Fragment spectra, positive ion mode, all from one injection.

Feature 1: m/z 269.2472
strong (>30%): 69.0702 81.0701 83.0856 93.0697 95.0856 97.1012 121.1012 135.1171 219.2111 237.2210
Likely formula C17H32O2 ([M+H]+, ion C17H33O2+). Eluted at 7.4 min.
Peak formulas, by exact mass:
  m/z 237.2210 C16H29O+ (CH4O lost)
  m/z 219.2111 C16H27+ (CH6O2 lost)
  m/z 135.1171 C10H15+
  m/z 121.1012 C9H13+
  m/z 97.1012 C7H13+
  m/z 95.0856 C7H11+
  m/z 93.0697 C7H9+
  m/z 83.0856 C6H11+
  m/z 81.0701 C6H9+
  m/z 69.0702 C5H9+

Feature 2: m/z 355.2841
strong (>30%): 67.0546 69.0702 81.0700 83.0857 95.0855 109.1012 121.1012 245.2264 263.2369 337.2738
Likely formula C21H38O4 ([M+H]+, ion C21H39O4+). Eluted at 7.3 min.
Peak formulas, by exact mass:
  m/z 337.2738 C21H37O3+ (H2O lost)
  m/z 263.2369 C18H31O+ (C3H8O3 lost)
  m/z 245.2264 C18H29+
  m/z 121.1012 C9H13+
  m/z 109.1012 C8H13+
  m/z 95.0855 C7H11+
  m/z 83.0857 C6H11+
  m/z 81.0700 C6H9+
  m/z 69.0702 C5H9+
  m/z 67.0546 C5H7+

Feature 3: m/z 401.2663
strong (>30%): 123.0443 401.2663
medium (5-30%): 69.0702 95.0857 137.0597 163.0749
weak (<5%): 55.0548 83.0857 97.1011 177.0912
C25H37O4+ fits the precursor and fragments; [M+H]+ of C25H36O4. Structure not assigned. Eluted at 7.4 min.
Peak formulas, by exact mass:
  m/z 401.2663 C25H37O4+ (precursor)
  m/z 177.0912 C11H13O2+
  m/z 163.0749 C10H11O2+
  m/z 137.0597 C8H9O2+
  m/z 123.0443 C7H7O2+
  m/z 97.1011 C7H13+
  m/z 95.0857 C7H11+
  m/z 83.0857 C6H11+
  m/z 69.0702 C5H9+
  m/z 55.0548 C4H7+

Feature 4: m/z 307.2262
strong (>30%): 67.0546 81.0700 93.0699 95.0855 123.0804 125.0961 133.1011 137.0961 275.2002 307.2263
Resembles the [M+H-2H2O]+ spectrum of FA 18:2;O3 (m/z 293.2111); the precursor differs by +CH2. That gives C19H31O3+. Reads as one more CH2 (methylated form or homolog). The scaffold is a hypothesis. Eluted at 7.4 min.
Peak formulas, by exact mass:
  m/z 307.2263 C19H31O3+ (precursor)
  m/z 275.2002 C18H27O2+ (CH4O lost)
  m/z 137.0961 C9H13O+
  m/z 133.1011 C10H13+
  m/z 125.0961 C8H13O+
  m/z 123.0804 C8H11O+
  m/z 95.0855 C7H11+
  m/z 93.0699 C7H9+
  m/z 81.0700 C6H9+
  m/z 67.0546 C5H7+

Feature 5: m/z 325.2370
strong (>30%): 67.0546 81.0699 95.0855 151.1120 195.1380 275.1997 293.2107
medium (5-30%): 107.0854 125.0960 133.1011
Likely formula C19H32O4 ([M+H]+, ion C19H33O4+). Eluted at 7.4 min.
Peak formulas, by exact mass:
  m/z 293.2107 C18H29O3+ (CH4O lost)
  m/z 275.1997 C18H27O2+ (CH6O2 lost)
  m/z 195.1380 C12H19O2+
  m/z 151.1120 C10H15O+
  m/z 133.1011 C10H13+
  m/z 125.0960 C8H13O+
  m/z 107.0854 C8H11+
  m/z 95.0855 C7H11+
  m/z 81.0699 C6H9+
  m/z 67.0546 C5H7+

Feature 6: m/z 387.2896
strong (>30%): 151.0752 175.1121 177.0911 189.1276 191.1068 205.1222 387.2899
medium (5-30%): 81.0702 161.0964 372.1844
Tentative composition C25H39O3+. May be an in-source fragment. Eluted at 7.4 min.
Peak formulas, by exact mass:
  m/z 387.2899 C25H39O3+ (precursor)
  m/z 205.1222 C13H17O2+
  m/z 191.1068 C12H15O2+
  m/z 189.1276 C13H17O+
  m/z 177.0911 C11H13O2+
  m/z 175.1121 C12H15O+
  m/z 161.0964 C11H13O+
  m/z 151.0752 C9H11O2+
  m/z 81.0702 C6H9+

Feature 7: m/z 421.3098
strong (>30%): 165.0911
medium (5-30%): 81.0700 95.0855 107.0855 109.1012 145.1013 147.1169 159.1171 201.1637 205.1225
Tentative composition C29H41O2+. Eluted at 7.4 min.
Peak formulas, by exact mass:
  m/z 205.1225 C13H17O2+
  m/z 201.1637 C15H21+
  m/z 165.0911 C10H13O2+
  m/z 159.1171 C12H15+
  m/z 147.1169 C11H15+
  m/z 145.1013 C11H13+
  m/z 109.1012 C8H13+
  m/z 107.0855 C8H11+
  m/z 95.0855 C7H11+
  m/z 81.0700 C6H9+

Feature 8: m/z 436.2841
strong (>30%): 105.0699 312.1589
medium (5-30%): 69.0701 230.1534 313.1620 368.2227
Likely formula C28H37NO3 ([M+H]+, ion C28H38NO3+). Eluted at 7.3 min.
Peak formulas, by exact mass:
  m/z 368.2227 C23H30NO3+ (C5H8 lost)
  m/z 312.1589 C19H22NO3+
  m/z 230.1534 C15H20NO+
  m/z 105.0699 C8H9+
  m/z 69.0701 C5H9+

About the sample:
Organism: Homo sapiens
Instrument: Q Exactive
Preparation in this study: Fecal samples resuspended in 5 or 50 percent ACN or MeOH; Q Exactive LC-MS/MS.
Run details: extract: 50% acetonitrile; material: feces
Study: Fecal characterization test dataset
Keywords: feces
